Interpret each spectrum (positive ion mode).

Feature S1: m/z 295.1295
57.070:0.27 C4H9+,85.065:0.16 C5H9O+,95.085:0.04 C7H11+,107.086:0.02 C8H11+ loss of C6H8N2O5,109.065:0.03 C7H9O+ loss of C7H10N2O4,109.101:0.03 C8H13+ loss of C6H6N2O5,125.060:0.05 C7H9O2+ loss of C7H10N2O3,127.112:0.04 C8H15O+ loss of C6H4N2O4,139.050:0.28 C6H7N2O2+ loss of C8H12O3,149.132:0.04 C11H17+ loss of C3H2N2O5,151.039:0.03 C8H7O3+ loss of C6H12N2O2,167.106:0.03 C10H15O2+ loss of C4H4N2O3,167.143:0.04 C11H19O+ loss of C3N2O4,191.107:0.03 C12H15O2+ loss of C2H4N2O3,209.118:0.13 C12H17O3+ loss of C2H2N2O2,235.116:0.04,277.119:0.10 C14H17N2O4+ loss of H2O,295.128:1.00 precursor
Result: Likely formula C14H18N2O5 ([M+H]+, ion C14H19N2O5+). Eluted at 145 s.

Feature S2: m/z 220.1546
59.050:0.03,71.049:0.11 C4H7O+ loss of C6H15NO3,78.107:0.04,81.070:0.12 C6H9+ loss of C4H13NO4,95.086:0.04,100.013:0.03,107.086:0.04,121.101:0.52 C9H13+ loss of CH9NO4,123.117:0.13 C9H15+ loss of CH7NO4,125.060:0.03,139.112:0.18 C9H15O+ loss of CH7NO3,149.096:0.06 C10H13O+ loss of H9NO3,167.107:0.24 C10H15O2+ loss of 2 H2O + NH3,185.117:1.00 C10H17O3+ loss of H2O + NH3,210.044:0.04
Result: Likely formula C10H18O4 ([M+NH4]+, ion C10H22NO4+). Eluted at 146 s.

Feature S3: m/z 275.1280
99.044:0.14 C5H7O2+ loss of C11H12O2,119.086:0.14 C9H11+ loss of C7H8O4,145.065:0.14 C10H9O+ loss of C6H10O3,157.065:0.45 C11H9O+ loss of C5H10O3,161.096:0.22 C11H13O+ loss of C5H6O3,169.065:0.14 C12H9O+ loss of C4H10O3,170.060:0.16,171.081:0.12 C12H11O+ loss of C4H8O3,173.060:0.15 C11H9O2+ loss of C5H10O2,185.096:0.46 C13H13O+ loss of C3H6O3,187.076:0.11 C12H11O2+ loss of C4H8O2,189.128:0.17 C13H17O+ loss of C3H2O3,197.096:0.16 C14H13O+ loss of C2H6O3,211.112:0.13 C15H15O+ loss of CH2O2 + H2O,215.071:1.00 C13H11O3+ loss of C3H8O,233.082:0.32 C13H13O4+ loss of C3H6,257.117:0.16 C16H17O3+ loss of H2O,275.129:0.13 precursor
Result: Composition C16H19O4+; not identified further. Eluted at 148 s.

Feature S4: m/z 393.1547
55.018:0.05 C3H3O+,73.029:0.36 C3H5O2+,95.049:0.04 C6H7O+,104.109:0.04,125.060:0.89 C7H9O2+,137.060:0.08 C8H9O2+,149.060:0.07 C9H9O2+,151.039:1.00 C8H7O3+,167.071:0.05 C9H11O3+,179.070:0.54 C10H11O3+,193.086:0.05 C11H13O3+,197.081:0.87 C10H13O4+ loss of C10H12O4
Result: Composition C20H25O8+; not identified further. Class: Organooxygen compounds. Eluted at 148 s.

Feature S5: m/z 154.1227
56.050:0.64 C3H6N+ loss of C6H10O,56.965:0.08,66.042:0.08,67.055:0.19 C5H7+ loss of C4H9NO,69.070:0.11 C5H9+ loss of C4H7NO,91.054:0.19 C7H7+ loss of C2H9NO,93.070:0.11 C7H9+ loss of C2H7NO,95.049:0.09 C6H7O+ loss of C3H9N,96.052:0.11,109.101:0.29 C8H13+ loss of CH3NO,111.044:0.11,112.048:0.42,112.084:0.12,119.086:0.10 C9H11+ loss of H2O + NH3,126.063:0.30,136.112:0.08 C9H14N+ loss of H2O,137.096:0.09 C9H13O+ loss of NH3,154.123:1.00 precursor
Result: Composition C9H16NO+; not identified further. Eluted at 151 s.
Chance of each structure for C9H17NO2 [M+H-H2O]+: gabapentin, NCC1(CC(=O)O)CCCCC1, p=10%; 9-iminononanoic acid, N=CCCCCCCCC(=O)O, p=4%; not listed, p=86%

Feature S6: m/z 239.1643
85.065:0.24 C5H9O+ loss of C9H14O2,95.049:0.54 C6H7O+ loss of C8H16O2,97.065:0.19 C6H9O+ loss of C8H14O2,99.044:0.36 C5H7O2+ loss of C9H16O,109.065:0.37 C7H9O+ loss of C7H14O2,111.081:1.00 C7H11O+ loss of C7H12O2,119.086:0.24 C9H11+ loss of C5H12O3,123.080:0.39,133.102:0.19 C10H13+ loss of C4H10O3,135.081:0.18 C9H11O+ loss of C5H12O2,153.091:0.26 C9H13O2+ loss of C5H10O,161.096:0.33 C11H13O+ loss of C3H10O2,179.107:0.31 C11H15O2+ loss of C3H8O,181.086:0.20 C10H13O3+ loss of C4H10,193.122:0.19 C12H17O2+ loss of C2H6O,203.107:0.21,221.081:0.24,221.118:0.44
Result: Composition C14H23O3+; not identified further. Eluted at 152 s.

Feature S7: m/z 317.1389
95.049:0.09 C6H7O+,119.049:0.11 C8H7O+ loss of C10H14O4,121.065:0.11 C8H9O+ loss of C10H12O4,123.044:0.08 C7H7O2+ loss of C11H14O3,129.070:0.12 C10H9+ loss of C8H12O5,137.060:1.00 C8H9O2+ loss of C10H12O3,147.044:0.13 C9H7O2+ loss of C9H14O3,149.060:0.37 C9H9O2+ loss of C9H12O3,151.076:0.83 C9H11O2+ loss of C9H10O3,157.065:0.13 C11H9O+ loss of C7H12O4,175.076:0.53 C11H11O2+ loss of C7H10O3,239.070:0.08 C15H11O3+ loss of C3H10O2,241.085:0.11 C15H13O3+ loss of C3H8O2,253.086:0.09 C16H13O3+ loss of C2H8O2,253.123:0.12 C17H17O2+ loss of CH2O2 + H2O,271.097:0.29 C16H15O4+ loss of C2H6O,273.112:0.13 C16H17O4+ loss of C2H4O,299.127:0.15
Result: Composition C18H21O5+; not identified further. Eluted at 153 s.

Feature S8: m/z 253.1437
81.070:0.22 C6H9+ loss of C8H12O4,93.070:0.20 C7H9+ loss of C7H12O4,95.049:0.18 C6H7O+ loss of C8H14O3,97.065:0.23 C6H9O+ loss of C8H12O3,99.044:0.29 C5H7O2+ loss of C9H14O2,107.086:0.30 C8H11+ loss of C6H10O4,109.065:0.43 C7H9O+ loss of C7H12O3,121.065:0.80 C8H9O+ loss of C6H12O3,135.081:0.26 C9H11O+ loss of C5H10O3,147.117:0.25 C11H15+ loss of C3H6O4,157.101:0.23 C12H13+ loss of C2H8O4,175.113:0.29 C12H15O+ loss of C2H6O3,189.128:0.28 C13H17O+ loss of CH2O2 + H2O,195.102:0.33 C11H15O3+ loss of C3H6O,199.112:0.32 C14H15O+ loss of 3 H2O,217.123:1.00 C14H17O2+ loss of 2 H2O,235.134:0.59 C14H19O3+ loss of H2O,253.143:0.29 precursor
Result: Composition C14H21O4+; not identified further. Eluted at 155 s.

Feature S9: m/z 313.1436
99.044:0.16 C5H7O2+,107.086:0.13 C8H11+,151.039:0.83 C8H7O3+ loss of C11H14O,151.075:0.21 C9H11O2+ loss of C10H10O2,189.091:0.15 C12H13O2+ loss of C7H8O2,211.076:0.44 C14H11O2+ loss of C5H10O2,221.096:0.16 C16H13O+ loss of C3H8O3,225.091:0.16 C15H13O2+ loss of C4H8O2,231.117:0.18 C18H15+ loss of CH6O4,236.084:0.13 C16H12O2+•,237.091:0.68 C16H13O2+ loss of C3H8O2,249.091:0.40 C17H13O2+ loss of C2H8O2,249.128:0.29 C18H17O+ loss of CH2O2 + H2O,251.107:0.21 C17H15O2+ loss of C2H6O2,253.123:0.14 C17H17O2+ loss of C2H4O2,259.112:0.57 C19H15O+ loss of 3 H2O,277.122:1.00 C19H17O2+ loss of 2 H2O,295.131:0.20
Result: Composition C19H21O4+; not identified further. Eluted at 157 s.

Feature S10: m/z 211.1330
57.034:0.33 C3H5O+ loss of C9H14O2,71.050:0.27 C4H7O+ loss of C8H12O2,81.070:0.21 C6H9+ loss of C6H10O3,85.065:0.18 C5H9O+ loss of C7H10O2,93.070:0.18 C7H9+ loss of C5H10O3,95.086:0.63 C7H11+ loss of C5H8O3,99.044:0.34 C5H7O2+ loss of C7H12O,105.070:0.16 C8H9+ loss of C4H10O3,121.065:0.16 C8H9O+ loss of C4H10O2,123.081:0.22,125.060:1.00 C7H9O2+ loss of C5H10O,133.101:0.19 C10H13+ loss of C2H6O3,147.117:0.19 C11H15+ loss of CH2O2 + H2O,165.128:0.39 C11H17O+ loss of CH2O2,175.112:0.18 C12H15O+ loss of 2 H2O,179.071:0.16,193.123:0.51 C12H17O2+ loss of H2O,211.133:0.22 precursor
Result: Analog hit: 2-(6-hydroxy-6-methyloctyl)-2H-furan-5-one | CCC(C)(O)CCCCCC1C=CC(=O)O1 | [M+H-H2O]+ | delta +1.9793 | +O -CH2. (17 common, 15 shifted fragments) That gives C12H19O3+. Treat the relationship as a lead only. Eluted at 159 s.

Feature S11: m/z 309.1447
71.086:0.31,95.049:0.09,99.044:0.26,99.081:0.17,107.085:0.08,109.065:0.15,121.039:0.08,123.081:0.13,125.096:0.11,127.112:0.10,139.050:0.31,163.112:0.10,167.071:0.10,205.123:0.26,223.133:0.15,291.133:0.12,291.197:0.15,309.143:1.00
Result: No annotation. Eluted at 163 s.

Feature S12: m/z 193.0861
93.070:0.22 C7H9+ loss of C4H4O3,95.049:0.12 C6H7O+ loss of C5H6O2,99.081:0.14,105.070:0.74 C8H9+ loss of C3H4O3,107.086:0.15 C8H11+ loss of C3H2O3,109.101:0.08 C8H13+ loss of C3O3,115.055:0.08 C9H7+ loss of C2H6O3,119.086:0.18 C9H11+ loss of C2H2O3,133.065:0.78 C9H9O+ loss of C2H4O2,133.101:0.32,135.081:0.44 C9H11O+ loss of C2H2O2,147.080:0.13 C10H11O+ loss of CH2O2,147.117:0.19,151.112:0.11,161.060:1.00 C10H9O2+ loss of CH4O,175.075:0.09 C11H11O2+ loss of H2O,175.112:0.18,193.086:0.27 precursor
Result: Level 3: related to the [M+H-H2O]+ ion of Genipin, COC(=O)C1=COC(O)C2C(CO)=CCC12, with -O (-15.9949 Da). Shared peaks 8, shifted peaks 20. Ion formula C11H13O3+. The link is tentative. Eluted at 163 s.

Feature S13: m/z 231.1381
93.070:0.19 C7H9+ loss of C8H10O2,97.065:0.33 C6H9O+ loss of C9H10O,99.044:0.47 C5H7O2+ loss of C10H12,107.086:0.14 C8H11+ loss of C7H8O2,109.065:0.16 C7H9O+ loss of C8H10O,111.044:0.37 C6H7O2+ loss of C9H12,111.081:0.16 C7H11O+ loss of C8H8O,121.065:0.16 C8H9O+ loss of C7H10O,131.086:0.18 C10H11+ loss of C5H8O2,139.076:0.40 C8H11O2+ loss of C7H8,145.101:0.17 C11H13+ loss of C4H6O2,149.096:0.30 C10H13O+ loss of C5H6O,157.087:0.17,171.117:0.31 C13H15+ loss of C2H4O2,173.096:1.00 C12H13O+ loss of C3H6O,189.128:0.36 C13H17O+ loss of C2H2O,213.128:0.29 C15H17O+ loss of H2O,231.139:0.39 precursor
Result: Composition C15H19O2+; not identified further. Eluted at 164 s.

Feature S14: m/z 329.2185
60.056:0.08,70.065:0.15 C4H8N+,95.086:0.12,109.101:0.07,112.087:0.09 C5H10N3+,115.087:0.04 C5H11N2O+,116.071:0.10 C5H10NO2+,119.086:0.07,130.098:0.03 C5H12N3O+ loss of C10H17NO3,137.096:0.10 C9H13O+ loss of C6H16N4O3,155.107:0.39 C9H15O2+ loss of C6H14N4O2,158.093:0.22 C6H12N3O2+ loss of C9H17NO2,175.119:0.36 C6H15N4O2+ loss of C9H14O2,251.175:0.05 C14H23N2O2+ loss of CH6N2O2,294.182:0.05,311.209:0.04 C15H27N4O3+ loss of H2O,312.193:0.03 C15H26N3O4+ loss of NH3,329.219:1.00 precursor
Result: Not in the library, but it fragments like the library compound (CCCC=CC(=O)NC(CCCNC(=N)N)C(=O)O) offset by +58.0419 = +C3H6O. 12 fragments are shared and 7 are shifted. Ion C15H29N4O4+, neutral C15H28N4O4. The scaffold is a hypothesis. Eluted at 164 s.

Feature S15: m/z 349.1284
99.044:0.03,137.060:0.07 C8H9O2+,149.060:0.02,151.039:1.00 C8H7O3+ loss of C10H14O4,151.075:0.03,167.070:0.04,179.070:0.16 C10H11O3+ loss of C8H10O4,183.080:0.02,207.065:0.90 C11H11O4+ loss of C7H10O3,243.102:0.03,271.096:0.04,303.122:0.07,331.118:0.04
Result: Likely formula C18H20O7 ([M+H]+, ion C18H21O7+). Eluted at 166 s.
Chance of each structure for C18H20O7 [M+H]+: COc1cc(C(=O)C(CO)c2cc(OC)c(O)c(OC)c2)ccc1O, p=12%; not listed, p=88%

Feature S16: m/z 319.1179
74.097:0.05,125.096:0.02,137.060:0.04 C8H9O2+ loss of C9H10O4,149.060:0.35 C9H9O2+ loss of C8H10O4,151.039:0.59 C8H7O3+ loss of C9H12O3,177.055:1.00 C10H9O3+ loss of C7H10O3,181.066:0.04 C13H9O+ loss of C4H10O5,209.060:0.02,213.091:0.04,241.086:0.07 C15H13O3+ loss of C2H6O3,269.081:0.02,273.112:0.12 C16H17O4+ loss of CH2O2,301.107:0.06 C17H17O5+ loss of H2O
Result: Likely formula C17H18O6 ([M+H]+, ion C17H19O6+). Eluted at 167 s.
Chance of each structure for C17H18O6 [M+H]+: COc1cc(C(=O)C(CO)c2ccc(O)c(OC)c2)ccc1O, p=41%; Erone, COc1cc(C(=O)C(CO)Oc2ccccc2OC)ccc1O, p=18%; COc1ccc(C(=O)C(O)Cc2ccc(O)c(OC)c2)c(O)c1, p=7%; COc1ccc(O)c(C(=O)C(CO)c2ccc(OC)c(O)c2)c1, p=4%; not listed, p=30%

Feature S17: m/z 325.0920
69.034:0.06 C4H5O+,81.034:0.11 C5H5O+,95.049:0.06 C6H7O+,99.044:0.14 C5H7O2+,107.086:0.05 C8H11+,109.028:0.05 C6H5O2+,109.065:0.06 C7H9O+,123.081:0.06,125.096:0.07 C8H13O+ loss of C7H4O7,140.047:0.05,151.075:0.05 C9H11O2+ loss of C6H6O6,155.070:0.07 C8H11O3+ loss of C7H6O5,161.096:0.04 C11H13O+ loss of C4H4O7,167.070:0.59 C9H11O3+ loss of C6H6O5,181.050:1.00 C9H9O4+ loss of C6H8O4,279.087:0.05 C14H15O6+ loss of CH2O2,307.161:0.06,325.094:0.07 precursor
Result: Composition C15H17O8+; not identified further. Eluted at 168 s.
Chance of each structure for C15H20O10 [M+H-2H2O]+: COc1cc(C(=O)OCC2OC(O)C(O)C(O)C2O)cc(OC)c1O, p=11%; Benzoic acid + 1O, 2MeO, O-Hex, COc1cc(C(=O)OC2OC(CO)C(O)C(O)C2O)cc(OC)c1O, p=4%; not listed, p=85%

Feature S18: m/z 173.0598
67.055:0.14,81.070:0.07,91.054:0.06 C7H7+ loss of C4H2O2,95.049:0.05,95.086:0.10,97.065:0.06,103.054:0.06 C8H7+ loss of C3H2O2,109.101:0.78,115.054:0.65 C9H7+ loss of C2H2O2,117.070:0.71 C9H9+ loss of C2O2,131.086:0.15,145.065:1.00 C10H9O+ loss of CO,145.102:0.07,155.060:0.23,155.107:0.05,158.109:0.07,161.060:0.07,173.060:0.20 precursor
Result: Composition C11H9O2+; not identified further. Eluted at 176 s.

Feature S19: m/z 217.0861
57.034:0.03 C3H5O+ loss of C10H8O2,67.055:0.02 C5H7+ loss of C8H6O3,79.054:0.03 C6H7+ loss of C7H6O3,81.070:0.03 C6H9+ loss of C7H4O3,85.065:0.02 C5H9O+ loss of C8H4O2,93.070:0.02 C7H9+ loss of C6H4O3,95.086:0.03,97.101:0.02,107.086:0.03,133.101:0.02 C10H13+ loss of C3O3,135.117:0.04,143.071:0.02,156.057:0.26 C11H8O+•,157.065:0.02 C11H9O+ loss of C2H4O2,184.052:0.07 C12H8O2+•,187.075:0.02 C12H11O2+ loss of CH2O,202.062:0.16 C12H10O3+•,217.086:1.00 precursor
Result: Composition C13H13O3+; not identified further. May be an in-source fragment. Eluted at 176 s.

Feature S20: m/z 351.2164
93.070:0.54 C7H9+,99.044:1.00 C5H7O2+,107.086:0.69 C8H11+,109.065:0.60 C7H9O+,123.081:0.56,125.096:0.79 C8H13O+,135.081:0.56 C9H11O+,149.096:0.51 C10H13O+,153.091:0.46 C9H13O2+ loss of C11H18O3,167.107:0.64 C10H15O2+ loss of C10H16O3,183.102:0.87 C10H15O3+ loss of C10H16O2,189.128:0.57 C13H17O+ loss of C7H14O4,195.102:0.65 C11H15O3+ loss of C9H16O2,209.117:0.81 C12H17O3+ loss of C8H14O2,293.175:0.68 C17H25O4+ loss of C3H6O,315.196:0.57 C20H27O3+ loss of 2 H2O,333.207:0.75 C20H29O4+ loss of H2O,351.217:0.75 precursor
Result: Composition C20H31O5+; not identified further. Eluted at 178 s.

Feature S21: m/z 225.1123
95.049:0.39 C6H7O+ loss of C6H10O3,99.044:0.30 C5H7O2+ loss of C7H10O2,107.049:0.32 C7H7O+ loss of C5H10O3,107.086:0.15 C8H11+ loss of C4H6O4,109.065:0.13 C7H9O+ loss of C5H8O3,119.086:0.18 C9H11+ loss of C3H6O4,123.081:0.14,133.101:0.27 C10H13+ loss of C2H4O4,137.096:0.18 C9H13O+ loss of C3H4O3,143.086:0.16 C11H11+ loss of CH6O4,149.096:0.18 C10H13O+ loss of C2H4O3,161.096:0.48 C11H13O+ loss of CH2O2 + H2O,171.080:0.33 C12H11O+ loss of 3 H2O,179.107:0.41 C11H15O2+ loss of CH2O2,189.091:1.00 C12H13O2+ loss of 2 H2O,207.102:0.43 C12H15O3+ loss of H2O,207.138:0.63,225.112:0.32 precursor
Result: Composition C12H17O4+; not identified further. Eluted at 179 s.

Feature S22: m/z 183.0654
71.050:0.13 C4H7O+ loss of C5H4O3,81.070:0.17 C6H9+ loss of C3H2O4,93.070:0.22 C7H9+ loss of C2H2O4,95.049:0.79 C6H7O+ loss of C3H4O3,95.086:0.21 C7H11+ loss of C2O4,97.065:0.34 C6H9O+ loss of C3H2O3,98.984:0.15,99.044:0.14 C5H7O2+ loss of C4H4O2,99.081:0.24 C6H11O+ loss of C3O3,119.086:0.21,123.044:1.00 C7H7O2+ loss of C2H4O2,123.080:0.70,125.060:0.25 C7H9O2+ loss of C2H2O2,137.096:0.22,140.047:0.25 C7H8O3+•,147.081:0.12,155.070:0.30 C8H11O3+ loss of CO,165.091:0.30
Result: Likely formula C9H10O4 ([M+H]+, ion C9H11O4+). Eluted at 180 s.

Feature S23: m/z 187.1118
81.070:0.15 C6H9+ loss of C7H6O,95.086:0.18 C7H11+ loss of C6H4O,97.065:0.15 C6H9O+ loss of C7H6,99.080:0.05 C6H11O+ loss of C7H4,100.112:0.12,107.049:0.09 C7H7O+ loss of C6H8,109.064:0.06 C7H9O+ loss of C6H6,117.070:0.05 C9H9+ loss of C4H6O,123.081:0.21,127.075:0.11,131.086:0.05 C10H11+ loss of C3H4O,133.065:0.14 C9H9O+ loss of C4H6,141.091:0.16,145.065:0.54 C10H9O+ loss of C3H6,151.076:0.06,159.081:0.11 C11H11O+ loss of C2H4,159.116:0.07 C12H15+ loss of CO,187.112:1.00 precursor
Result: Composition C13H15O+; not identified further. Eluted at 182 s.

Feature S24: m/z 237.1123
93.070:0.25 C7H9+ loss of C6H8O4,95.049:0.37 C6H7O+ loss of C7H10O3,99.044:0.40 C5H7O2+ loss of C8H10O2,105.070:0.31 C8H9+ loss of C5H8O4,109.065:0.52 C7H9O+ loss of C6H8O3,121.065:0.82 C8H9O+ loss of C5H8O3,122.073:1.00 C8H10O+•,125.060:0.30 C7H9O2+ loss of C6H8O2,133.101:0.26 C10H13+ loss of C3H4O4,135.081:0.32 C9H11O+ loss of C4H6O3,145.101:0.46 C11H13+ loss of C2H4O4,149.097:0.26 C10H13O+ loss of C3H4O3,151.112:0.28 C10H15O+ loss of C3H2O3,159.081:0.66 C11H11O+ loss of C2H6O3,173.096:0.90 C12H13O+ loss of CH2O2 + H2O,191.107:0.28 C12H15O2+ loss of CH2O2,201.091:0.74 C13H13O2+ loss of 2 H2O,219.101:0.83 C13H15O3+ loss of H2O
Result: Composition C13H17O4+; not identified further. Eluted at 183 s.

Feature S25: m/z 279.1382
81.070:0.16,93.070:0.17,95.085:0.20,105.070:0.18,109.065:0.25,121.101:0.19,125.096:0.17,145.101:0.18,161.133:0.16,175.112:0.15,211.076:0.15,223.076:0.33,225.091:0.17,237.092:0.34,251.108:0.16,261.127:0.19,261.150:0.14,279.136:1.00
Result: Not annotated. Eluted at 184 s.

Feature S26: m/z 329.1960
81.070:0.23 C6H9+,95.050:0.21 C6H7O+,111.081:0.32 C7H11O+,123.044:0.23 C7H7O2+,123.081:0.24,125.096:0.54 C8H13O+,137.096:0.47 C9H13O+ loss of C8H16O5,139.076:0.32 C8H11O2+ loss of C9H18O4,149.096:0.73 C10H13O+ loss of C7H16O5,153.092:0.21 C9H13O2+ loss of C8H16O4,167.107:1.00 C10H15O2+ loss of C7H14O4,195.102:0.42 C11H15O3+ loss of C6H14O3,263.164:0.25 C16H23O3+ loss of CH6O3,275.164:0.38 C17H23O3+ loss of 3 H2O,281.176:0.34 C16H25O4+ loss of CH4O2,293.118:0.28,293.174:0.81 C17H25O4+ loss of 2 H2O,311.125:0.34
Result: Likely formula C17H28O6 ([M+H]+, ion C17H29O6+). Eluted at 184 s.

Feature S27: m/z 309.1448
71.050:0.03,71.086:0.13 C5H11+,85.065:0.05 C5H9O+,93.070:0.04,99.044:0.08 C5H7O2+,99.081:0.08 C6H11O+,107.086:0.04 C8H11+,109.065:0.05 C7H9O+,121.040:0.11 C6H5N2O+ loss of C9H16O4,121.101:0.05 C9H13+ loss of C6H8N2O5,123.080:0.05,125.096:0.07 C8H13O+ loss of C7H8N2O4,133.101:0.03,163.112:0.04,209.154:0.03,273.124:0.06 C15H17N2O3+ loss of 2 H2O,291.134:1.00 C15H19N2O4+ loss of H2O,309.143:0.20 precursor
Result: Likely formula C15H20N2O5 ([M+H]+, ion C15H21N2O5+). Eluted at 185 s.

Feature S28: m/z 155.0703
67.055:0.10 C5H7+ loss of C3H4O3,71.049:0.02,81.070:0.04,91.054:0.02,93.070:0.02,95.049:0.41 C6H7O+ loss of C2H4O2,95.086:0.08,97.065:0.04,109.065:0.03,109.101:0.09,119.086:0.08,123.044:0.29 C7H7O2+ loss of CH4O,125.023:0.07 C6H5O3+ loss of C2H6,137.096:0.05,140.047:1.00 C7H8O3+•,155.070:0.06 precursor
Result: Level 3: related to the [M+H]+ ion of Syringic acid, COc1cc(C(=O)O)cc(OC)c1O, with -CO2 (-43.9898 Da). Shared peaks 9, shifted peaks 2. That gives C8H10O3 ([M+H]+). The link is tentative. Eluted at 186 s.

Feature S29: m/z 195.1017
67.055:0.19 C5H7+ loss of C6H8O3,69.070:0.20 C5H9+ loss of C6H6O3,79.054:0.39 C6H7+ loss of C5H8O3,81.070:0.62 C6H9+ loss of C5H6O3,83.049:0.17 C5H7O+ loss of C6H8O2,91.054:0.17 C7H7+ loss of C4H8O3,93.070:0.96 C7H9+ loss of C4H6O3,95.086:0.12 C7H11+ loss of C4H4O3,105.070:0.24 C8H9+ loss of C3H6O3,107.049:0.22 C7H7O+ loss of C4H8O2,107.086:0.49 C8H11+ loss of C3H4O3,111.044:0.13 C6H7O2+ loss of C5H8O,121.065:0.13 C8H9O+ loss of C3H6O2,121.101:0.77 C9H13+ loss of C2H2O3,125.060:0.12 C7H9O2+ loss of C4H6O,131.086:1.00,135.081:0.13 C9H11O+ loss of C2H4O2,149.096:0.99 C10H13O+ loss of CH2O2
Result: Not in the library, but it fragments like Dihydroactinidiolide (CC1(C)CCCC2(C)OC(=O)C=C12) offset by +13.9793 = +O -H2. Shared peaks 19, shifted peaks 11. So [M+H]+ of C11H14O3. Treat the relationship as a lead only. Eluted at 188 s.

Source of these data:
Sample origin: Homo sapiens
Mass spectrometer: Q Exactive
Sample metadata: material: skin swab
Study: Pharm vs Control Skin study
